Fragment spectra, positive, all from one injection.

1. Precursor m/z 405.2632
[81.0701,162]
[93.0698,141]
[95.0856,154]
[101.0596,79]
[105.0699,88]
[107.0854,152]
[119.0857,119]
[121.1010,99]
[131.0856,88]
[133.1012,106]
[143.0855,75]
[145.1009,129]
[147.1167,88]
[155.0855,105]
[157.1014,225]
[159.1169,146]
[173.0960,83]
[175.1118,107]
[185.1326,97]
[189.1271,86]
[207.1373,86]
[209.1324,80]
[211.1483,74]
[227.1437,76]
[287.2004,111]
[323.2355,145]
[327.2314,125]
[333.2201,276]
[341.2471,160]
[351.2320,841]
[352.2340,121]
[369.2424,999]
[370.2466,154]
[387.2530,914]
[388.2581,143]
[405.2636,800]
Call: Ion formula C24H37O5+; adduct and structure open. Likely class: Steroids and steroid derivatives. Estimated probability 1.00. RT = 4.5 min.
Peak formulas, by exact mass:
- 81.0701 C6H9+
- 93.0698 C7H9+
- 95.0856 C7H11+
- 101.0596 C5H9O2+
- 105.0699 C8H9+
- 107.0854 C8H11+
- 119.0857 C9H11+
- 121.1010 C9H13+
- 131.0856 C10H11+
- 133.1012 C10H13+
- 143.0855 C11H11+
- 145.1009 C11H13+
- 147.1167 C11H15+
- 155.0855 C12H11+
- 157.1014 C12H13+
- 159.1169 C12H15+
- 173.0960 C12H13O+
- 175.1118 C12H15O+
- 185.1326 C14H17+
- 189.1271 C13H17O+
- 207.1373 C13H19O2+
- 209.1324 C16H17+
- 211.1483 C16H19+
- 227.1437 C16H19O+
- 287.2004 C19H27O2+
- 323.2355 C23H31O+
- 327.2314 C22H31O2+
- 333.2201 C24H29O+
- 341.2471 C23H33O2+
- 351.2320 C24H31O2+
- 369.2424 C24H33O3+
- 387.2530 C24H35O4+
- 405.2636 C24H37O5+ precursor

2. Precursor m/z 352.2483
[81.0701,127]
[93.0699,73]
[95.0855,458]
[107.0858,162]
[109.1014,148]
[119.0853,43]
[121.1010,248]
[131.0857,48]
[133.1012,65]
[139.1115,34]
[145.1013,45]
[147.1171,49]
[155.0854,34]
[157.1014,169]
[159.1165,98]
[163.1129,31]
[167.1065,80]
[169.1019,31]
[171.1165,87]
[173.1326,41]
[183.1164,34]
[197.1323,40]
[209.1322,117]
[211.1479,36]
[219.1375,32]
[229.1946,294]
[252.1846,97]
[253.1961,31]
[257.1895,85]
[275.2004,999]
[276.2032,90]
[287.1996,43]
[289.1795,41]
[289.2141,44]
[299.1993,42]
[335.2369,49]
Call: C20H34NO4+; most likely C20H30O4 as [M+NH4]+. No structure assigned. Estimated probability 0.93. RT = 4.4 min.
Peak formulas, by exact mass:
- 81.0701 C6H9+
- 93.0699 C7H9+
- 95.0855 C7H11+
- 107.0858 C8H11+
- 109.1014 C8H13+
- 119.0853 C9H11+
- 121.1010 C9H13+
- 131.0857 C10H11+
- 133.1012 C10H13+
- 145.1013 C11H13+
- 147.1171 C11H15+
- 157.1014 C12H13+
- 159.1165 C12H15+
- 167.1065 C10H15O2+
- 171.1165 C13H15+
- 173.1326 C13H17+
- 229.1946 C17H25+
- 257.1895 C18H25O+
- 275.2004 C18H27O2+
- 287.1996 C19H27O2+
- 289.1795 C18H25O3+
- 299.1993 C20H27O2+

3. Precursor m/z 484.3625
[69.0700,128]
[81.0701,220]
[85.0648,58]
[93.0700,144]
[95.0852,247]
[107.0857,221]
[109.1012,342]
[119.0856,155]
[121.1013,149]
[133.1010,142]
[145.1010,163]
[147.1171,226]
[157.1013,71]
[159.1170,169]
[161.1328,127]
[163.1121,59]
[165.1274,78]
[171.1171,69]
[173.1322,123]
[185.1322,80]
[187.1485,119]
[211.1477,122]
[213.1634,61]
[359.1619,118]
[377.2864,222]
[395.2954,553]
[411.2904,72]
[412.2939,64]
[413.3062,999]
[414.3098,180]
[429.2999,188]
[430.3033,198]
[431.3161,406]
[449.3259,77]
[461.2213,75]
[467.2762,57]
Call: C27H50NO6+; most likely C27H46O6 as [M+NH4]+. No structure assigned. Estimated probability 0.96. RT = 4.2 min.
Peak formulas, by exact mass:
- 69.0700 C5H9+
- 81.0701 C6H9+
- 85.0648 C5H9O+
- 93.0700 C7H9+
- 95.0852 C7H11+
- 107.0857 C8H11+
- 109.1012 C8H13+
- 119.0856 C9H11+
- 121.1013 C9H13+
- 133.1010 C10H13+
- 145.1010 C11H13+
- 147.1171 C11H15+
- 157.1013 C12H13+
- 159.1170 C12H15+
- 161.1328 C12H17+
- 163.1121 C11H15O+
- 165.1274 C11H17O+
- 171.1171 C13H15+
- 173.1322 C13H17+
- 185.1322 C14H17+
- 187.1485 C14H19+
- 211.1477 C16H19+
- 213.1634 C16H21+
- 395.2954 C27H39O2+
- 413.3062 C27H41O3+
- 431.3161 C27H43O4+
- 449.3259 C27H45O5+

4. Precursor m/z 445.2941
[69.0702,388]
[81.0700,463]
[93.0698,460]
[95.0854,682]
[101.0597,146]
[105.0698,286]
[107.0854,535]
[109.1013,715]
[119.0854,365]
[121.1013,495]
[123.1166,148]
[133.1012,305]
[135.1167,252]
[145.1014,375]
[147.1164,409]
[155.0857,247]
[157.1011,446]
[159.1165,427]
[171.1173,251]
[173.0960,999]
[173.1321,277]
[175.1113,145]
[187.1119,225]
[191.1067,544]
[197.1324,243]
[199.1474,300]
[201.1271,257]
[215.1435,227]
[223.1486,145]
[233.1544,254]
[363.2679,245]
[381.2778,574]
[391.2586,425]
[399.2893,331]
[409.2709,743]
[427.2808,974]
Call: Ion formula C27H41O5+; adduct and structure open. Estimated probability 0.99. RT = 4.4 min.
Peak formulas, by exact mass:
- 69.0702 C5H9+
- 81.0700 C6H9+
- 93.0698 C7H9+
- 95.0854 C7H11+
- 101.0597 C5H9O2+
- 105.0698 C8H9+
- 107.0854 C8H11+
- 109.1013 C8H13+
- 119.0854 C9H11+
- 121.1013 C9H13+
- 123.1166 C9H15+
- 133.1012 C10H13+
- 135.1167 C10H15+
- 145.1014 C11H13+
- 147.1164 C11H15+
- 155.0857 C12H11+
- 157.1011 C12H13+
- 159.1165 C12H15+
- 171.1173 C13H15+
- 173.0960 C12H13O+
- 173.1321 C13H17+
- 175.1113 C12H15O+
- 187.1119 C13H15O+
- 191.1067 C12H15O2+
- 197.1324 C15H17+
- 199.1474 C15H19+
- 201.1271 C14H17O+
- 215.1435 C15H19O+
- 223.1486 C17H19+
- 233.1544 C15H21O2+
- 363.2679 C26H35O+
- 381.2778 C26H37O2+
- 399.2893 C26H39O3+

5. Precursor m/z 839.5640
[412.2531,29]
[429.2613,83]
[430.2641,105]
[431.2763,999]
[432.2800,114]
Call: Ion formula C48H80NaO10+; adduct and structure open. Likely class: Steroids and steroid derivatives. Estimated probability 1.00. RT = 4.4 min.
Peak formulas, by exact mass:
- 429.2613 C24H38NaO5+
- 431.2763 C24H40NaO5+

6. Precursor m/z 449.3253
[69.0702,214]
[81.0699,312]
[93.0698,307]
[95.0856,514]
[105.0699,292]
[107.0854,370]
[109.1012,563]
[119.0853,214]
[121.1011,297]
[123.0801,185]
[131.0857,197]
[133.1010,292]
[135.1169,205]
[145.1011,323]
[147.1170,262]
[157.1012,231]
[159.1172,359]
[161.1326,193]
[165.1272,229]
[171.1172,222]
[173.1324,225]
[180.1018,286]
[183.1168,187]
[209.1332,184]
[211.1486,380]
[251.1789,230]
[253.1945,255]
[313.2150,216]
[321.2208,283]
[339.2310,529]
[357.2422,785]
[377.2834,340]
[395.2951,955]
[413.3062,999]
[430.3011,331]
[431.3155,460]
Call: Ion formula C27H45O5+; adduct and structure open. Estimated probability 0.98. RT = 4.2 min.
Peak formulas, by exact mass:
- 69.0702 C5H9+
- 81.0699 C6H9+
- 93.0698 C7H9+
- 95.0856 C7H11+
- 105.0699 C8H9+
- 107.0854 C8H11+
- 109.1012 C8H13+
- 119.0853 C9H11+
- 121.1011 C9H13+
- 123.0801 C8H11O+
- 131.0857 C10H11+
- 133.1010 C10H13+
- 135.1169 C10H15+
- 145.1011 C11H13+
- 147.1170 C11H15+
- 157.1012 C12H13+
- 159.1172 C12H15+
- 161.1326 C12H17+
- 165.1272 C11H17O+
- 171.1172 C13H15+
- 173.1324 C13H17+
- 183.1168 C14H15+
- 209.1332 C16H17+
- 211.1486 C16H19+
- 377.2834 C27H37O+
- 395.2951 C27H39O2+
- 413.3062 C27H41O3+
- 431.3155 C27H43O4+

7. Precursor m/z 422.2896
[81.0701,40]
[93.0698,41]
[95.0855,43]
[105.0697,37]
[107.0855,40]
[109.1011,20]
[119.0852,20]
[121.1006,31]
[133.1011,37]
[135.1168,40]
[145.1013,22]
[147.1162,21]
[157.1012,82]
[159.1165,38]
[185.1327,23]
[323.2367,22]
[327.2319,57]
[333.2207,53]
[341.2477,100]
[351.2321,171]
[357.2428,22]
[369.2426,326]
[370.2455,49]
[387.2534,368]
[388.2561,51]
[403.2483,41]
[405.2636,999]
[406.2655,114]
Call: Level 3: related to the [M+NH4]+ ion of Digitoxigenin, CC12CCC(O)CC1CCC1C2CCC2(C)C(C3=CC(=O)OC3)CCC12O, with +CH2O (+30.0106 Da). So [M+NH4]+ of C24H36O5. The link is tentative. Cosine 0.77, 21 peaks. RT = 4.5 min.
Peak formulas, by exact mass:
- 81.0701 C6H9+
- 93.0698 C7H9+
- 95.0855 C7H11+
- 105.0697 C8H9+
- 107.0855 C8H11+
- 109.1011 C8H13+
- 119.0852 C9H11+
- 121.1006 C9H13+
- 133.1011 C10H13+
- 135.1168 C10H15+
- 145.1013 C11H13+
- 157.1012 C12H13+
- 159.1165 C12H15+
- 185.1327 C14H17+
- 323.2367 C23H31O+
- 351.2321 C24H31O2+
- 357.2428 C23H33O3+
- 369.2426 C24H33O3+
- 387.2534 C24H35O4+
- 405.2636 C24H37O5+

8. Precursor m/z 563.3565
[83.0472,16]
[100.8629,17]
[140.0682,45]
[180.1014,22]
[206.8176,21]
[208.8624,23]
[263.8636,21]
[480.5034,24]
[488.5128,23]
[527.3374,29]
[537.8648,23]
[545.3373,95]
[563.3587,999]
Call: No confident match or formula. RT = 4.2 min

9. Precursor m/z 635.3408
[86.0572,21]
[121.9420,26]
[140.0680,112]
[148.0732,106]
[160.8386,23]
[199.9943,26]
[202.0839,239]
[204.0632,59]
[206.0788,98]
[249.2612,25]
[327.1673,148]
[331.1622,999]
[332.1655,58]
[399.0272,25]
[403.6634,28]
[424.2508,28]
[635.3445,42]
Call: Unassigned. RT = 4.4 min

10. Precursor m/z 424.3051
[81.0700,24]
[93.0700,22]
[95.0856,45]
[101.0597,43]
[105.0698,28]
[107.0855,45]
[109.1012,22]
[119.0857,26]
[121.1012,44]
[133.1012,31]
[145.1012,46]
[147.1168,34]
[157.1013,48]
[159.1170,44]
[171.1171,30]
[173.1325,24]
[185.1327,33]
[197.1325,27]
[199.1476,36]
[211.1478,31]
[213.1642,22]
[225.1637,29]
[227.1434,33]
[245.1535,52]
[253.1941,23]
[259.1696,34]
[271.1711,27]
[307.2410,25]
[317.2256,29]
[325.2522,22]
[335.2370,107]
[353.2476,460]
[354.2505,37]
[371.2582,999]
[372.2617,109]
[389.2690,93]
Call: Level 3: C24H38O5 | [M+NH4]+ | 3-Dehydrocholic acid or isomer | CC12C(O)CC3C(C(O)CC4CC(=O)CCC43C)C1CCC2C(C)CCC(=O)O. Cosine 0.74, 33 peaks. RT = 4.3 min.
Peak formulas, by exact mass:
- 81.0700 C6H9+
- 93.0700 C7H9+
- 95.0856 C7H11+
- 101.0597 C5H9O2+
- 105.0698 C8H9+
- 107.0855 C8H11+
- 119.0857 C9H11+
- 121.1012 C9H13+
- 133.1012 C10H13+
- 145.1012 C11H13+
- 147.1168 C11H15+
- 157.1013 C12H13+
- 159.1170 C12H15+
- 171.1171 C13H15+
- 173.1325 C13H17+
- 185.1327 C14H17+
- 197.1325 C15H17+
- 199.1476 C15H19+
- 211.1478 C16H19+
- 213.1642 C16H21+
- 225.1637 C17H21+
- 227.1434 C16H19O+
- 335.2370 C24H31O+
- 353.2476 C24H33O2+
- 371.2582 C24H35O3+

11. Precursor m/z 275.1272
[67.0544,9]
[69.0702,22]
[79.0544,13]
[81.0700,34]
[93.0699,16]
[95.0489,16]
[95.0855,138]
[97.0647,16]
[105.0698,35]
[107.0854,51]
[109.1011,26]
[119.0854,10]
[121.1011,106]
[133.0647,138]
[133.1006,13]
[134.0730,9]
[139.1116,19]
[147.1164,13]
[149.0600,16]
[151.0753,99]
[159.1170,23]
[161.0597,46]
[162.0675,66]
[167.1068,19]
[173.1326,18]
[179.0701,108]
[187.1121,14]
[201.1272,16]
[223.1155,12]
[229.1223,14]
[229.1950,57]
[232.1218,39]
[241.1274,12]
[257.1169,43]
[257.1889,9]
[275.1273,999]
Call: Ion formula C16H19O4+; adduct and structure open. Estimated probability 1.00. RT = 4.4 min.
Peak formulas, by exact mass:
- 67.0544 C5H7+
- 69.0702 C5H9+
- 79.0544 C6H7+
- 81.0700 C6H9+
- 93.0699 C7H9+
- 95.0489 C6H7O+
- 95.0855 C7H11+
- 97.0647 C6H9O+
- 105.0698 C8H9+
- 107.0854 C8H11+
- 109.1011 C8H13+
- 119.0854 C9H11+
- 121.1011 C9H13+
- 133.0647 C9H9O+
- 133.1006 C10H13+
- 139.1116 C9H15O+
- 147.1164 C11H15+
- 149.0600 C9H9O2+
- 151.0753 C9H11O2+
- 159.1170 C12H15+
- 161.0597 C10H9O2+
- 162.0675 C10H10O2+•
- 167.1068 C10H15O2+
- 173.1326 C13H17+
- 179.0701 C10H11O3+
- 187.1121 C13H15O+
- 201.1272 C14H17O+
- 229.1223 C15H17O2+
- 257.1169 C16H17O3+
- 275.1273 C16H19O4+ precursor

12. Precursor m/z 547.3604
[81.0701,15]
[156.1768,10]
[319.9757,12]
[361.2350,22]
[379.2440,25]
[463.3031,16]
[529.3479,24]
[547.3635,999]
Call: Tentative composition C30H52NaO7+. Estimated probability 0.83. RT = 4.4 min.
Peak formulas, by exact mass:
- 81.0701 C6H9+
- 361.2350 C20H34NaO4+
- 379.2440 C20H36NaO5+
- 463.3031 C25H44NaO6+
- 529.3479 C30H50NaO6+
- 547.3635 C30H52NaO7+ precursor

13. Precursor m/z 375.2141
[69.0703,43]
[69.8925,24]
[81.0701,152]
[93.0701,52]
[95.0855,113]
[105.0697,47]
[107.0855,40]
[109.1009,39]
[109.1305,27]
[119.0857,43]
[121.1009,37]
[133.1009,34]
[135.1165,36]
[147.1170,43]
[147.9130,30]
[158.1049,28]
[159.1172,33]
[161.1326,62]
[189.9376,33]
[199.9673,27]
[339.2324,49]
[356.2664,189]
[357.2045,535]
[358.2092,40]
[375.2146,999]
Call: C20H32NaO5+; most likely C20H32O5 as [M+Na]+. No structure assigned. Estimated probability 0.96. RT = 4.4 min.
Peak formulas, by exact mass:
- 69.0703 C5H9+
- 81.0701 C6H9+
- 93.0701 C7H9+
- 95.0855 C7H11+
- 105.0697 C8H9+
- 107.0855 C8H11+
- 109.1009 C8H13+
- 119.0857 C9H11+
- 121.1009 C9H13+
- 133.1009 C10H13+
- 135.1165 C10H15+
- 147.1170 C11H15+
- 159.1172 C12H15+
- 161.1326 C12H17+
- 357.2045 C20H30NaO4+
- 375.2146 C20H32NaO5+ precursor

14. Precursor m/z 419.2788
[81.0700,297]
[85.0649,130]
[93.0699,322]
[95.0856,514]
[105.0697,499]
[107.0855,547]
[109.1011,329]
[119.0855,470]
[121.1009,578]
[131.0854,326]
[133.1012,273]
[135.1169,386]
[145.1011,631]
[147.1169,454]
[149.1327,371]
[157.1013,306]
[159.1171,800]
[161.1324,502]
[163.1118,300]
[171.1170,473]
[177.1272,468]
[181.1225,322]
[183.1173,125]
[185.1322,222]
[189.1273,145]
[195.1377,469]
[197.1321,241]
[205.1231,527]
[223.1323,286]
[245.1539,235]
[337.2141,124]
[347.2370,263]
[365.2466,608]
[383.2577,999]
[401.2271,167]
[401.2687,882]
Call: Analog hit: 9-acetyl-17-hydroxy-10,14-dimethyl-20-oxahexacyclo[11.9.0.0<2,10>.0<4,9>.0<14, 19>.0<19,21>]docosane | CC(=O)C12CCCCC1CC1C3CC4OC45CC(O)CCC5(C)C3CCC12C | [M+H]+ | delta +31.9898 | +O2. So [M+H]+ of C25H38O5. The scaffold is a hypothesis. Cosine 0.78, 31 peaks. RT = 4.4 min.
Peak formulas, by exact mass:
- 81.0700 C6H9+
- 93.0699 C7H9+
- 95.0856 C7H11+
- 105.0697 C8H9+
- 107.0855 C8H11+
- 109.1011 C8H13+
- 119.0855 C9H11+
- 121.1009 C9H13+
- 131.0854 C10H11+
- 133.1012 C10H13+
- 135.1169 C10H15+
- 145.1011 C11H13+
- 147.1169 C11H15+
- 149.1327 C11H17+
- 157.1013 C12H13+
- 159.1171 C12H15+
- 161.1324 C12H17+
- 171.1170 C13H15+
- 177.1272 C12H17O+
- 181.1225 C11H17O2+
- 183.1173 C14H15+
- 185.1322 C14H17+
- 189.1273 C13H17O+
- 197.1321 C15H17+
- 205.1231 C13H17O2+
- 223.1323 C13H19O3+
- 245.1539 C16H21O2+
- 365.2466 C25H33O2+
- 383.2577 C25H35O3+
- 401.2687 C25H37O4+

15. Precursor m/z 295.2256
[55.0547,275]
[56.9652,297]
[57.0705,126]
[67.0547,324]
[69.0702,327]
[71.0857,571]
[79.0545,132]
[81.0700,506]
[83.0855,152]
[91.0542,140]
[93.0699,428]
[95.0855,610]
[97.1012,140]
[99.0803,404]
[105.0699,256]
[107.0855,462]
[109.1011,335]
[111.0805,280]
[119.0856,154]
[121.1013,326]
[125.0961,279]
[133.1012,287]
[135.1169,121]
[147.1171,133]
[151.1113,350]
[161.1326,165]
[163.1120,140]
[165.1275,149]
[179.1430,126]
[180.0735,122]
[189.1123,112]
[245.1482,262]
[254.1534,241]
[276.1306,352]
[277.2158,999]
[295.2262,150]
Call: Ion formula C18H31O3+; adduct and structure open. Estimated probability 0.96. RT = 4.4 min.
Peak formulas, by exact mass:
- 55.0547 C4H7+
- 57.0705 C4H9+
- 67.0547 C5H7+
- 69.0702 C5H9+
- 71.0857 C5H11+
- 79.0545 C6H7+
- 81.0700 C6H9+
- 83.0855 C6H11+
- 91.0542 C7H7+
- 93.0699 C7H9+
- 95.0855 C7H11+
- 97.1012 C7H13+
- 99.0803 C6H11O+
- 105.0699 C8H9+
- 107.0855 C8H11+
- 109.1011 C8H13+
- 111.0805 C7H11O+
- 119.0856 C9H11+
- 121.1013 C9H13+
- 125.0961 C8H13O+
- 133.1012 C10H13+
- 135.1169 C10H15+
- 147.1171 C11H15+
- 151.1113 C10H15O+
- 161.1326 C12H17+
- 163.1120 C11H15O+
- 165.1275 C11H17O+
- 179.1430 C12H19O+
- 277.2158 C18H29O2+
- 295.2262 C18H31O3+ precursor

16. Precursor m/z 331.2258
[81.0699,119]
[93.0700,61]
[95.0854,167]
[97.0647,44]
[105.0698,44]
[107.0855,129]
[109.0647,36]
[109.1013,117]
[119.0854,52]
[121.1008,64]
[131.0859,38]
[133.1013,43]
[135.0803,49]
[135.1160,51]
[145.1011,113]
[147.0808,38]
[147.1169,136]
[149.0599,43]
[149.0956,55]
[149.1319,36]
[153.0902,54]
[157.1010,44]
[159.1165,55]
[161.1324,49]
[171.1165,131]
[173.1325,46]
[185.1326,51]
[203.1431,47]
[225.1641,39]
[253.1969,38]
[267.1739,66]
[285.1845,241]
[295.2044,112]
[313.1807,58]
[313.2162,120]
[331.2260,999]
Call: Ion formula C21H31O3+; adduct and structure open. Estimated probability 1.00. RT = 4.5 min.
Peak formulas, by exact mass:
- 81.0699 C6H9+
- 93.0700 C7H9+
- 95.0854 C7H11+
- 97.0647 C6H9O+
- 105.0698 C8H9+
- 107.0855 C8H11+
- 109.0647 C7H9O+
- 109.1013 C8H13+
- 119.0854 C9H11+
- 121.1008 C9H13+
- 131.0859 C10H11+
- 133.1013 C10H13+
- 135.0803 C9H11O+
- 135.1160 C10H15+
- 145.1011 C11H13+
- 147.0808 C10H11O+
- 147.1169 C11H15+
- 149.0599 C9H9O2+
- 149.0956 C10H13O+
- 149.1319 C11H17+
- 153.0902 C9H13O2+
- 157.1010 C12H13+
- 159.1165 C12H15+
- 161.1324 C12H17+
- 171.1165 C13H15+
- 173.1325 C13H17+
- 185.1326 C14H17+
- 203.1431 C14H19O+
- 225.1641 C17H21+
- 267.1739 C19H23O+
- 285.1845 C19H25O2+
- 295.2044 C21H27O+
- 313.2162 C21H29O2+
- 331.2260 C21H31O3+ precursor

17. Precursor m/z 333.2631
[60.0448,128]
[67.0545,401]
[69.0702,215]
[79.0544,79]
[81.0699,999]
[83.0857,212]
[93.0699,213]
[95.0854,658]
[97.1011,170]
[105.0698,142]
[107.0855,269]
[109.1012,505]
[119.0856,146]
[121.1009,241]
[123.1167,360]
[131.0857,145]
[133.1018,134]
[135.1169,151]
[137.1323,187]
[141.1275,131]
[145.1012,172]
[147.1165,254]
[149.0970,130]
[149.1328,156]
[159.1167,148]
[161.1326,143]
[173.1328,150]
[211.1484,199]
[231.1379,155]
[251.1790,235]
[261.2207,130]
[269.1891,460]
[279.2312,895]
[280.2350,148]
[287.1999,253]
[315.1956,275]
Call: C18H37O5+; most likely C18H36O5 as [M+H]+. No structure assigned. Estimated probability 0.94. RT = 4.5 min.
Peak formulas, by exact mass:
- 67.0545 C5H7+
- 69.0702 C5H9+
- 79.0544 C6H7+
- 81.0699 C6H9+
- 83.0857 C6H11+
- 93.0699 C7H9+
- 95.0854 C7H11+
- 97.1011 C7H13+
- 105.0698 C8H9+
- 107.0855 C8H11+
- 109.1012 C8H13+
- 119.0856 C9H11+
- 121.1009 C9H13+
- 123.1167 C9H15+
- 131.0857 C10H11+
- 133.1018 C10H13+
- 135.1169 C10H15+
- 137.1323 C10H17+
- 141.1275 C9H17O+
- 145.1012 C11H13+
- 147.1165 C11H15+
- 149.0970 C10H13O+
- 149.1328 C11H17+
- 159.1167 C12H15+
- 161.1326 C12H17+
- 173.1328 C13H17+
- 261.2207 C18H29O+
- 279.2312 C18H31O2+
Chance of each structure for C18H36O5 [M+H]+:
- CCCCCC(O)C(O)CC(O)CCCCCCCCC(=O)O (in silico) (0.05)
- 9,10,13-trihydroxystearic acid, CCCCCC(O)CCC(O)C(O)CCCCCCCC(=O)O (0.04)
- 9,12,13-trihydroxyoctadecanoic acid, CCCCCC(O)C(O)CCC(O)CCCCCCCC(=O)O (in silico) (0.03)
- not listed (0.88)

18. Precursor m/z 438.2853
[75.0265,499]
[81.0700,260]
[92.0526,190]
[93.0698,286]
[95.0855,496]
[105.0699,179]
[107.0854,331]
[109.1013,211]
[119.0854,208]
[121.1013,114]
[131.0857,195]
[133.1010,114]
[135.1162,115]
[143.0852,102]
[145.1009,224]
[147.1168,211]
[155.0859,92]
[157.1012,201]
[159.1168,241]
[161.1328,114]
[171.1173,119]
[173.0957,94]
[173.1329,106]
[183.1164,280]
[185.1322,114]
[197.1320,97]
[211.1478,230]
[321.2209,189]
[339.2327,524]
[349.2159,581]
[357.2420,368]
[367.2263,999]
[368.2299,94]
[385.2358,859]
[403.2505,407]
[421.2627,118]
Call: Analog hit: Dehydrocholic acid | CC(CCC(=O)O)C1CCC2C3C(=O)CC4CC(=O)CCC4(C)C3CC(=O)C12C | [M+NH4]+ | delta +18.0106 | +H2O. Ion formula C24H40NO6+. Treat the relationship as a lead only. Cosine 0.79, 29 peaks. RT = 4.5 min.
Peak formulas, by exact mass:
- 81.0700 C6H9+
- 93.0698 C7H9+
- 95.0855 C7H11+
- 105.0699 C8H9+
- 107.0854 C8H11+
- 119.0854 C9H11+
- 131.0857 C10H11+
- 143.0852 C11H11+
- 145.1009 C11H13+
- 147.1168 C11H15+
- 155.0859 C12H11+
- 157.1012 C12H13+
- 159.1168 C12H15+
- 171.1173 C13H15+
- 173.0957 C12H13O+
- 183.1164 C14H15+
- 185.1322 C14H17+
- 197.1320 C15H17+
- 211.1478 C16H19+
- 321.2209 C23H29O+
- 339.2327 C23H31O2+
- 349.2159 C24H29O2+
- 357.2420 C23H33O3+
- 367.2263 C24H31O3+
- 385.2358 C24H33O4+

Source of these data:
Organism: Rattus norvegicus
Mass spectrometer: maXis
Sample: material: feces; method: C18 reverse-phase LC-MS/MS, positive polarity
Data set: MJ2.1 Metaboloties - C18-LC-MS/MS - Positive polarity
Keywords: MJ2.1 metabolites
Accession: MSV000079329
